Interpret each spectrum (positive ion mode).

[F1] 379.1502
144.0811, 100 <C10H10N+> | 361.1400, 40 <C18H21N2O6+ (loss of H2O)> | 93.0705, 25 <C7H9+> | 379.1505, 25 <C18H23N2O7+ (precursor)> | 165.1278, 24 <C11H17O+> | 218.0662, 19 <C8H12NO6+ (loss of C10H11NO)> | 157.0763, 15 <C10H9N2+> | 145.0845, 14 | 273.1112, 12 | 362.1434, 10
Result: C18H23N2O7+; most likely C18H22N2O7 as [M+H]+. No structure assigned. (p = 0.95). Elutes at 6.6 min.
Candidates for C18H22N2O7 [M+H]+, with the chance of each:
  O=C(CN1Cc2[nH]c3ccccc3c2CC1C(=O)O)C(O)C(O)C(O)CO (in silico) 0.06
  O=C(O)C1Cc2c([nH]c3ccccc23)CN1CC1(O)OC(CO)C(O)C1O (in silico) 0.04
  not listed 0.90

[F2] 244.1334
107.0497, 100 <C7H7O+ (loss of C8H11NO)> | 121.0652, 52 <C8H9O+ (loss of C7H9NO)> | 138.0916, 22 <C8H12NO+ (loss of C7H6O)> | 108.0530, 9 | 122.0686, 5 | 139.0950, 3
Result: C15H18NO2+; most likely C15H17NO2 as [M+H]+. No structure assigned. (p = 0.99). Elutes at 6.6 min.
Candidates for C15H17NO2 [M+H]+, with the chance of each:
  4-[2-[(4-hydroxyphenyl)methylamino]ethyl]phenol, Oc1ccc(CCNCc2ccc(O)cc2)cc1 0.22
  not listed 0.78

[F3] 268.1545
137.0601, 100 <C8H9O2+ (loss of C6H13NO2)> | 107.0496, 62 <C7H7O+ (loss of C7H15NO3)> | 162.1127, 57 <C7H16NO3+ (loss of C7H6O)> | 251.1258, 34 | 81.0706, 34 <C6H9+ (loss of C8H13NO4)> | 109.0653, 34 <C7H9O+ (loss of C7H13NO3)> | 233.1169, 28 | 144.0811, 28 | 95.0860, 25 <C7H11+ (loss of C7H11NO4)> | 95.0500, 23 <C6H7O+ (loss of C8H15NO3)>
Result: The ion is C14H22NO4+. (p = 1.00). Elutes at 6.6 min.

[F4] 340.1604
188.0923, 100 <C8H14NO4+ (loss of C5H12O5)> | 70.0659, 80 | 127.0394, 47 <C6H7O3+> | 137.0603, 42 <C8H9O2+> | 97.0291, 32 <C5H5O2+> | 322.1652, 29 | 145.0500, 26 <C6H9O4+ (loss of C7H17NO5)> | 85.0291, 24 <C4H5O2+> | 249.0614, 24 | 231.0505, 23
Result: The ion is C13H26NO9+. (p = 0.93). Elutes at 6.7 min.

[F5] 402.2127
402.2152, 100 <C19H32NO8+ (precursor)> | 202.1078, 90 <C9H16NO4+> | 145.0498, 46 <C6H9O4+> | 123.1173, 32 <C9H15+> | 81.0706, 20 <C6H9+> | 84.0815, 15 <C5H10N+> | 203.1112, 11 | 120.0812, 11 <C8H10N+> | 165.0697, 10 <C13H9+> | 102.0921, 10 <C5H12NO+>
Result: C19H32NO8+; most likely C19H31NO8 as [M+H]+. No structure assigned. (p = 0.93). Elutes at 6.7 min.
Candidates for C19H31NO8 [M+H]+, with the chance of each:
  CC1(C)CC(OC(=O)CCC(=O)O)CC(C)(C)N1CCOC(=O)CCC(=O)O (in silico) 0.22
  not listed 0.78

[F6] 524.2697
524.2736, 100 <C22H39N5NaO8+ (precursor)> | 70.0658, 36 <C4H8N+> | 395.2263, 31 | 467.1515, 23 | 174.1492, 14 <C9H20NO2+> | 84.0815, 12 <C5H10N+> | 137.0599, 12 <C8H9O2+> | 127.0397, 11 <C6H7O3+> | 363.1914, 10 <C17H28N2NaO5+ (loss of C5H11N3O3)> | 107.0495, 9 <C7H7O+>
Result: C22H39N5NaO8+; most likely C22H39N5O8 as [M+Na]+. No structure assigned. Another ion of the same compound would help confirm this. (p = 0.92). Elutes at 6.6 min.

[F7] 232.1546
118.0504, 100 <C4H8NO3+ (loss of C7H14O)> | 72.0452, 44 <C3H6NO+ (loss of C8H16O3)> | 215.0829, 21 | 138.0551, 12 | 154.0866, 10 <C8H12NO2+ (loss of C3H10O2)> | 187.0882, 10 | 217.1098, 10 | 173.0717, 9 | 214.1437, 8 | 174.1278, 7
Result: The ion is C11H22NO4+. (p = 0.96). Elutes at 6.8 min.

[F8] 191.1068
133.0652, 100 <C9H9O+ (loss of C3H6O)> | 174.0553, 98 | 146.0602, 65 | 105.0704, 61 <C8H9+ (loss of C4H6O2)> | 131.0859, 42 <C10H11+ (loss of C2H4O2)> | 191.1068, 39 <C12H15O2+ (precursor)> | 145.1015, 33 <C11H13+ (loss of CH2O2)> | 140.0345, 32 | 167.0455, 27 | 133.1015, 27 <C10H13+ (loss of C2H2O2)>
Result: The ion is C12H15O2+. (p = 1.00). Elutes at 6.8 min.

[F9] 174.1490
156.1386, 100 <C9H18NO+ (loss of H2O)> | 174.1492, 44 <C9H20NO2+ (precursor)> | 69.0707, 23 <C5H9+ (loss of C4H11NO2)> | 157.1422, 17 | 97.1018, 11 <C7H13+ (loss of C2H7NO2)> | 93.0705, 10 <C7H9+ (loss of C2H11NO2)> | 121.1017, 8 <C9H13+ (loss of 2 H2O + NH3)> | 95.0862, 6 <C7H11+ (loss of C2H9NO2)> | 81.0706, 6 <C6H9+ (loss of C3H11NO2)> | 139.1120, 6 <C9H15O+ (loss of H2O + NH3)>
Result: The ion is C9H20NO2+. (p = 1.00). Elutes at 6.6 min.

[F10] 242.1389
138.0917, 100 <C8H12NO+ (loss of C4H8O3)> | 242.1392, 83 <C12H20NO4+ (precursor)> | 214.1443, 63 <C11H20NO3+ (loss of CO)> | 122.0969, 46 <C8H12N+ (loss of C4H8O4)> | 120.0813, 37 <C8H10N+ (loss of C4H10O4)> | 196.1338, 30 <C11H18NO2+ (loss of CH2O2)> | 178.1230, 25 <C11H16NO+ (loss of CH2O2 + H2O)> | 110.0970, 18 <C7H12N+ (loss of C5H8O4)> | 224.1287, 14 <C12H18NO3+ (loss of H2O)> | 139.0952, 14
Result: C12H20NO4+; most likely C12H19NO4 as [M+H]+. No structure assigned. (p = 0.96). Elutes at 6.8 min.

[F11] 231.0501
97.0291, 100 <C5H5O2+ (loss of C4H6O5)> | 69.0343, 46 <C4H5O+ (loss of C5H6O6)> | 214.0970, 27 | 127.0394, 21 <C6H7O3+ (loss of C3H4O4)> | 72.0816, 20 | 105.0188, 15 <C3H5O4+ (loss of C6H6O3)> | 81.0342, 15 <C5H5O+ (loss of C4H6O6)> | 87.0083, 15 <C3H3O3+ (loss of C6H8O4)> | 168.1022, 14 | 85.0290, 12 <C4H5O2+ (loss of C5H6O5)>
Result: The ion is C9H11O7+. (p = 0.99). Elutes at 6.6 min.
Candidates, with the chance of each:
  O=C(O)CC(=O)OCC1OC(O)C(O)C(O)C1O as [M+H-2H2O]+ 0.11
  O=C(O)CC(=O)OC1C(O)C(O)OC(CO)C1O as [M+H-2H2O]+ 0.07
  O=C1CC(=O)OC2C(O)C(O)OC(CO1)C2O as [M+H-H2O]+ 0.05
  not listed 0.77

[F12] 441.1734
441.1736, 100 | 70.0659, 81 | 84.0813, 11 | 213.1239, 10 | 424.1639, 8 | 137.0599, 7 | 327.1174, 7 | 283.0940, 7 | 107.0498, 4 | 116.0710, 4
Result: Not annotated. Elutes at 6.8 min.

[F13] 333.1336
167.0706, 100 <C9H11O3+ (loss of C9H10O3)> | 137.0600, 88 <C8H9O2+ (loss of C10H12O4)> | 168.0741, 11 | 138.0634, 8 | 288.0997, 5 | 107.0495, 4 <C7H7O+> | 123.0448, 4 <C7H7O2+> | 315.1246, 3 | 122.0364, 3 | 181.0865, 3 <C10H13O3+ (loss of C8H8O3)>
Result: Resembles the [M+H]+ spectrum of Epiafzelechin Trimethyl Ether (COc1ccc(C2Oc3cc(OC)cc(OC)c3CC2O)cc1, m/z 317.1384); the precursor differs by +O. So [M+H]+ of C18H20O6. Treat the relationship as a lead only. Elutes at 6.7 min.

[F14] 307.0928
158.0603, 100 <C10H8NO+ (loss of C4H7NO5)> | 157.0763, 91 <C10H9N2+ (loss of C4H6O6)> | 130.0655, 73 <C9H8N+ (loss of C5H7NO6)> | 290.1143, 63 | 175.0870, 63 <C10H11N2O+ (loss of C4H4O5)> | 261.0877, 61 <C13H13N2O4+ (loss of CH2O2)> | 272.1034, 36 | 289.0818, 25 | 132.0448, 21 <C8H6NO+ (loss of C6H9NO5)> | 307.0921, 21 <C14H15N2O6+ (precursor)>
Result: C14H15N2O6+; most likely C14H14N2O6 as [M+H]+. No structure assigned. (p = 0.79). Elutes at 6.7 min.

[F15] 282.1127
159.0682, 100 <C10H9NO+•> | 282.1127, 58 <C17H16NO3+ (precursor)> | 123.0445, 22 <C7H7O2+ (loss of C10H9NO)> | 160.0731, 16 | 158.0603, 11 <C10H8NO+ (loss of C7H8O2)> | 130.0653, 7 <C9H8N+ (loss of C8H8O3)> | 89.0604, 5 | 114.9619, 3 | 133.0863, 3 | 100.0763, 3
Result: C17H16NO3+; most likely C17H15NO3 as [M+H]+. No structure assigned. (p = 0.98). Elutes at 6.7 min.

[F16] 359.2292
70.0659, 100 <C4H8N+> | 130.0867, 35 <C6H12NO2+> | 86.0970, 19 <C5H12N+> | 85.0291, 18 <C4H5O2+> | 163.0607, 18 <C6H11O5+ (loss of C10H20N4)> | 69.0707, 18 <C5H9+> | 72.0816, 17 <C4H10N+> | 127.0397, 12 <C6H7O3+> | 145.0498, 11 <C6H9O4+> | 274.1295, 10
Result: C16H31N4O5+; most likely C16H30N4O5 as [M+H]+. No structure assigned. (p = 0.97). Elutes at 6.7 min.

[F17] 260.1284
137.0600, 100 <C8H9O2+ (loss of C7H9NO)> | 107.0496, 40 <C7H7O+ (loss of C8H11NO2)> | 151.1234, 18 | 146.0450, 16 | 86.0970, 14 <C5H12N+ (loss of C10H6O3)> | 188.0714, 14 <C11H10NO2+ (loss of C4H8O)> | 111.0447, 13 <C6H7O2+ (loss of C9H11NO)> | 138.0635, 9 | 158.0601, 9 <C10H8NO+ (loss of C5H10O2)> | 100.0400, 9 <C4H6NO2+ (loss of C11H12O)>
Result: C15H18NO3+; most likely C15H17NO3 as [M+H]+. No structure assigned. (p = 0.99). Elutes at 6.6 min.
Candidates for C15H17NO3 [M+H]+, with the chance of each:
  4-[[(4-hydroxyphenyl)methylamino]methyl]-2-methoxyphenol, COc1cc(CNCc2ccc(O)cc2)ccc1O 0.07
  Oc1ccc(CCNCc2ccccc2O)cc1O 0.05
  not listed 0.88

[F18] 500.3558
500.3566, 100 <C23H46N7O5+ (precursor)> | 86.0971, 75 <C5H12N+> | 175.1194, 23 <C6H15N4O2+> | 185.1653, 20 <C10H21N2O+> | 72.0815, 20 <C4H10N+> | 213.1601, 12 <C11H21N2O2+> | 70.0659, 12 <C4H8N+> | 156.1135, 10 <C7H14N3O+> | 271.1771, 10 <C12H23N4O3+> | 158.0925, 8 <C6H12N3O2+>
Result: The ion is C23H46N7O5+. (p = 0.99). Elutes at 6.6 min.

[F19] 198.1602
70.0659, 100 <C4H8N+ (loss of C6H12N2O)> | 74.0972, 71 <C4H12N+ (loss of C6H8N2O)> | 100.0763, 22 <C5H10NO+ (loss of C5H10N2)> | 162.0553, 19 | 181.0861, 16 | 180.0659, 16 | 163.0869, 15 | 98.0607, 14 <C5H8NO+ (loss of C5H12N2)> | 121.0765, 9 <C7H9N2+ (loss of C3H11NO)> | 135.0920, 9 <C8H11N2+ (loss of C2H9NO)>
Result: The ion is C10H20N3O+. Another ion of the same compound would help confirm this. (p = 0.90). Elutes at 6.6 min.

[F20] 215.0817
169.0764, 100 <C11H9N2+ (loss of CH2O2)> | 215.0820, 63 <C12H11N2O2+ (precursor)> | 170.0798, 15 | 142.0653, 2
Result: C12H11N2O2+; most likely C12H10N2O2 as [M+H]+. No structure assigned. (p = 0.99). Elutes at 6.5 min.
Candidates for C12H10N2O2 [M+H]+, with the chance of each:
  4,9-dihydro-3H-pyrido[3,4-b]indole-3-carboxylic acid, O=C(O)C1Cc2c([nH]c3ccccc23)C=N1 0.15
  1H-perimidin-2-ylmethanediol, OC(O)C1=Nc2cccc3cccc(c23)N1 0.04
  3,6-dihydropyrrolo[3,2-e]indol-2-ylmethyl formate, O=COCc1cc2c(ccc3[nH]ccc32)[nH]1 0.03
  not listed 0.78

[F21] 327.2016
89.0603, 100 <C4H9O2+> | 133.0862, 53 <C6H13O3+ (loss of C8H18O5)> | 327.2019, 38 <C14H31O8+ (precursor)> | 177.1124, 15 <C8H17O4+ (loss of C6H14O4)> | 107.0708, 6 <C4H11O3+> | 90.0636, 4 | 98.9847, 4 | 134.0896, 3 | 283.1755, 3 | 239.1492, 3
Result: [M+H]+ of C14H30O8: heptaethylene glycol, OCCOCCOCCOCCOCCOCCOCCO, or an isomer much like it. (p = 0.94). Elutes at 6.7 min.
Candidates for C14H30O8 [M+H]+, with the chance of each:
  heptaethylene glycol, OCCOCCOCCOCCOCCOCCOCCO 0.49
  not listed 0.51

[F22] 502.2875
86.0971, 100 <C5H12N+> | 502.2887, 32 <C22H40N5O8+ (precursor)> | 199.1808, 23 <C11H23N2O+> | 276.1198, 23 <C10H18N3O6+> | 148.0607, 19 <C5H10NO4+> | 227.1754, 13 | 205.0822, 12 <C7H13N2O5+> | 87.1003, 9 | 298.2133, 9 <C15H28N3O3+> | 107.0497, 7 <C7H7O+>
Result: C22H40N5O8+; most likely C22H39N5O8 as [M+H]+. No structure assigned. (p = 0.99). Elutes at 6.6 min.

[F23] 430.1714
430.1703, 100 <C19H28NO10+ (precursor)> | 412.1611, 93 <C19H26NO9+ (loss of H2O)> | 170.0816, 52 <C8H12NO3+> | 152.0710, 47 <C8H10NO2+> | 86.0607, 45 <C4H8NO+> | 394.1506, 41 <C19H24NO8+ (loss of 2 H2O)> | 91.0549, 39 <C7H7+> | 188.0922, 36 <C8H14NO4+> | 128.0710, 28 <C6H10NO2+> | 145.0649, 27 <C10H9O+>
Result: The ion is C19H28NO10+. (p = 0.97). Elutes at 6.8 min.

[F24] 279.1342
149.0236, 100 <C8H5O3+ (loss of C6H14N2O)> | 147.0919, 35 <C9H11N2+ (loss of C5H8O4)> | 279.1335, 14 <C14H19N2O4+ (precursor)> | 57.0708, 13 <C4H9+> | 150.0269, 7 | 262.1072, 7 | 159.0681, 7 | 158.0605, 6 <C10H8NO+ (loss of C4H11NO3)> | 127.0391, 6 <C6H7O3+ (loss of C8H12N2O)> | 120.0811, 5 <C8H10N+ (loss of C6H9NO4)>
Result: Ion formula probably C14H19N2O4+. Another ion of the same compound would help confirm this. (p = 0.72). Elutes at 6.7 min.

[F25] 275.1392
188.0710, 100 <C11H10NO2+ (loss of C4H9NO)> | 146.0603, 66 <C9H8NO+ (loss of C6H11NO2)> | 132.0812, 29 <C9H10N+ (loss of C6H9NO3)> | 144.0810, 17 <C10H10N+ (loss of C5H9NO3)> | 275.1395, 17 <C15H19N2O3+ (precursor)> | 118.0656, 16 <C8H8N+ (loss of C7H11NO3)> | 189.0745, 16 | 158.0842, 10 <C10H10N2+•> | 147.0638, 10 | 98.0607, 10 <C5H8NO+ (loss of C10H11NO2)>
Result: The ion is C15H19N2O3+. Likely class: Indoles and derivatives. (p = 1.00). Elutes at 6.6 min.

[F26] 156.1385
156.1387, 100 <C9H18NO+ (precursor)> | 69.0707, 26 <C5H9+ (loss of C4H9NO)> | 93.0706, 24 <C7H9+ (loss of C2H9NO)> | 95.0862, 21 <C7H11+ (loss of C2H7NO)> | 79.0550, 15 <C6H7+ (loss of C3H11NO)> | 97.0655, 12 <C6H9O+ (loss of C3H9N)> | 139.0869, 10 | 67.0550, 9 <C5H7+ (loss of C4H11NO)> | 121.1017, 6 <C9H13+ (loss of H2O + NH3)> | 110.0720, 6
Result: The ion is C9H18NO+. (p = 0.99). Elutes at 6.6 min.
Candidates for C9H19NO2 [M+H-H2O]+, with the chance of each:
  9-aminononanoic acid, NCCCCCCCCC(=O)O 0.15
  not listed 0.85

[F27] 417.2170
173.0924, 100 <C7H13N2O3+> | 70.0659, 66 <C4H8N+> | 359.1320, 12 | 172.1158, 11 <C9H18NS+> | 217.1373, 10 <C10H21N2OS+> | 104.0534, 10 <C4H10NS+> | 86.0971, 7 <C5H12N+> | 174.0963, 7 | 128.0709, 5 <C6H10NO2+> | 245.1324, 4
Result: C18H33N4O5S+; most likely C18H32N4O5S as [M+H]+. No structure assigned. Likely class: Carboxylic acids and derivatives. (p = 0.99). Elutes at 6.7 min.
Candidates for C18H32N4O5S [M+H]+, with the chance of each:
  CSCCC(N)C(=O)NC(CC(C)C)C(=O)N1CCCC1C(=O)NCC(=O)O (in silico) 0.09
  CCC(C)C(NC(=O)C(N)CCSC)C(=O)N1CCCC1C(=O)NCC(=O)O (in silico) 0.05
  not listed 0.86

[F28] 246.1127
228.1022, 100 <C14H14NO2+ (loss of H2O)> | 127.0394, 36 <C6H7O3+ (loss of C8H9N)> | 85.0291, 33 <C4H5O2+ (loss of C10H11NO)> | 109.0289, 26 <C6H5O2+ (loss of C8H11NO)> | 229.1061, 26 | 81.0342, 24 <C5H5O+ (loss of C9H11NO2)> | 85.0655, 24 <C5H9O+ (loss of C9H7NO2)> | 246.1119, 23 <C14H16NO3+ (precursor)> | 97.0290, 22 <C5H5O2+ (loss of C9H11NO)> | 57.0707, 21 <C4H9+ (loss of C10H7NO3)>
Result: The ion is C14H16NO3+. (p = 0.99). Elutes at 6.7 min.

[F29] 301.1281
121.0652, 100 <C8H9O+ (loss of C6H12O6)> | 107.0497, 58 <C7H7O+ (loss of C7H14O6)> | 301.1270, 43 <C14H21O7+ (precursor)> | 155.0706, 34 <C8H11O3+ (loss of C6H10O4)> | 181.0498, 29 <C9H9O4+ (loss of C5H12O3)> | 227.0916, 26 <C11H15O5+ (loss of C3H6O2)> | 196.0972, 23 | 109.0765, 19 | 140.0468, 19 <C7H8O3+•> | 243.1129, 14
Result: C14H21O7+; most likely C14H20O7 as [M+H]+. No structure assigned. (p = 0.95). Elutes at 6.6 min.

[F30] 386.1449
108.0449, 100 <C6H6NO+> | 126.0554, 72 <C6H8NO2+> | 350.1241, 67 <C17H20NO7+ (loss of 2 H2O)> | 368.1347, 42 <C17H22NO8+ (loss of H2O)> | 97.0290, 38 <C5H5O2+> | 144.0658, 26 <C6H10NO3+> | 386.1442, 19 <C17H24NO9+ (precursor)> | 98.0607, 17 <C5H8NO+> | 351.1277, 13 | 91.0548, 13 <C7H7+>
Result: C17H24NO9+; most likely C17H23NO9 as [M+H]+. No structure assigned. (p = 0.96). Elutes at 6.5 min.

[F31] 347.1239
347.1242, 100 <C17H19N2O6+ (precursor)> | 329.1139, 93 <C17H17N2O5+ (loss of H2O)> | 107.0497, 39 <C7H7O+> | 211.0867, 32 <C13H11N2O+ (loss of C4H8O5)> | 330.1161, 22 | 239.0809, 20 | 87.0449, 20 <C4H7O2+> | 223.1081, 16 <C11H15N2O3+ (loss of C6H4O3)> | 257.0938, 13 <C14H13N2O3+ (loss of C3H6O3)> | 285.0872, 13
Result: C17H19N2O6+; most likely C17H18N2O6 as [M+H]+. No structure assigned. (p = 0.91). Elutes at 6.6 min.
Candidates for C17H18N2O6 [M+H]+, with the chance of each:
  O=C(c1nccc2c1[nH]c1ccccc12)C(O)C(O)C(O)C(O)CO (in silico) 0.12
  not listed 0.88

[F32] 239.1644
89.0604, 100 | 95.0862, 68 <C7H11+ (loss of C7H12O3)> | 133.0863, 41 | 81.0706, 31 <C6H9+ (loss of C8H14O3)> | 119.0861, 30 <C9H11+ (loss of C5H12O3)> | 175.1483, 29 <C13H19+ (loss of CH2O2 + H2O)> | 93.0706, 28 <C7H9+ (loss of C7H14O3)> | 221.1538, 26 <C14H21O2+ (loss of H2O)> | 222.1126, 24 | 67.0550, 24 <C5H7+ (loss of C9H16O3)>
Result: The ion is C14H23O3+. (p = 1.00). Elutes at 6.8 min.

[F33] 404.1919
242.1392, 100 <C12H20NO4+ (loss of C6H10O5)> | 107.0496, 63 <C7H7O+> | 138.0917, 40 <C8H12NO+> | 84.0815, 40 <C5H10N+> | 70.0659, 36 <C4H8N+> | 202.1077, 30 <C9H16NO4+> | 214.1446, 22 <C11H20NO3+ (loss of C7H10O6)> | 110.0717, 22 | 86.0970, 21 <C5H12N+> | 123.1173, 20 <C9H15+>
Result: The ion is C18H30NO9+. (p = 0.95). Elutes at 6.7 min.

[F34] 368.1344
108.0449, 100 <C6H6NO+> | 126.0554, 70 <C6H8NO2+> | 97.0290, 51 <C5H5O2+> | 350.1238, 48 | 368.1334, 35 <C17H22NO8+ (precursor)> | 144.0658, 27 <C6H10NO3+> | 91.0549, 17 <C7H7+> | 145.0649, 17 <C10H9O+> | 98.0607, 15 <C5H8NO+> | 107.0497, 15 <C7H7O+>
Result: The ion is C17H22NO8+. (p = 0.95). Elutes at 6.6 min.

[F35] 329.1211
329.1206, 100 <C13H22NaO8+ (precursor)> | 98.9848, 60 | 209.0809, 8 <C11H13O4+ (loss of C2H9NaO4)> | 285.0854, 8 | 130.0655, 8 | 174.9927, 7 | 137.0601, 5 <C8H9O2+ (loss of C5H13NaO6)> | 312.0855, 4 | 177.0544, 3 <C10H9O3+ (loss of C3H13NaO5)> | 107.0496, 3 <C7H7O+>
Result: C13H22NaO8+; most likely C13H22O8 as [M+Na]+. No structure assigned. Another ion of the same compound would help confirm this. (p = 0.93). Elutes at 6.6 min.

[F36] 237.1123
131.0495, 100 <C9H7O+ (loss of C4H10O3)> | 148.0521, 89 <C9H8O2+•> | 163.0756, 69 <C10H11O2+ (loss of C3H6O2)> | 121.0652, 44 <C8H9O+ (loss of C5H8O3)> | 103.0548, 30 <C8H7+ (loss of C5H10O4)> | 178.0865, 24 | 135.0807, 21 <C9H11O+ (loss of C4H6O3)> | 220.0969, 19 | 93.0705, 18 <C7H9+ (loss of C6H8O4)> | 161.0599, 16 <C10H9O2+ (loss of C3H8O2)>
Result: C13H17O4+; most likely C13H16O4 as [M+H]+. No structure assigned. (p = 0.97). Elutes at 6.6 min.

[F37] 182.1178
122.0605, 100 <C7H8NO+ (loss of C3H8O)> | 164.1073, 51 <C10H14NO+ (loss of H2O)> | 182.1179, 20 <C10H16NO2+ (precursor)> | 123.0639, 12 | 165.1112, 9 | 136.0760, 6 <C8H10NO+ (loss of C2H6O)> | 123.0807, 4 | 108.0449, 3 | 164.0709, 2
Result: C10H16NO2+; most likely C10H15NO2 as [M+H]+. No structure assigned. (p = 0.96). Elutes at 6.7 min.

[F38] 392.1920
149.0237, 100 <C8H5O3+> | 213.1125, 59 <C11H17O4+ (loss of C6H13NO5)> | 150.0269, 46 | 167.0705, 34 <C9H11O3+> | 70.0659, 31 | 107.0495, 23 <C7H7O+> | 71.0863, 16 <C5H11+> | 167.0349, 16 <C8H7O4+> | 195.1023, 15 <C11H15O3+ (loss of C6H15NO6)> | 84.0815, 15
Result: The ion is C17H30NO9+. (p = 0.95). Elutes at 6.5 min.

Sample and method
Organism or sample type: Cyrtopodium glutiniferum
MS platform: Q Exactive Plus
Preparation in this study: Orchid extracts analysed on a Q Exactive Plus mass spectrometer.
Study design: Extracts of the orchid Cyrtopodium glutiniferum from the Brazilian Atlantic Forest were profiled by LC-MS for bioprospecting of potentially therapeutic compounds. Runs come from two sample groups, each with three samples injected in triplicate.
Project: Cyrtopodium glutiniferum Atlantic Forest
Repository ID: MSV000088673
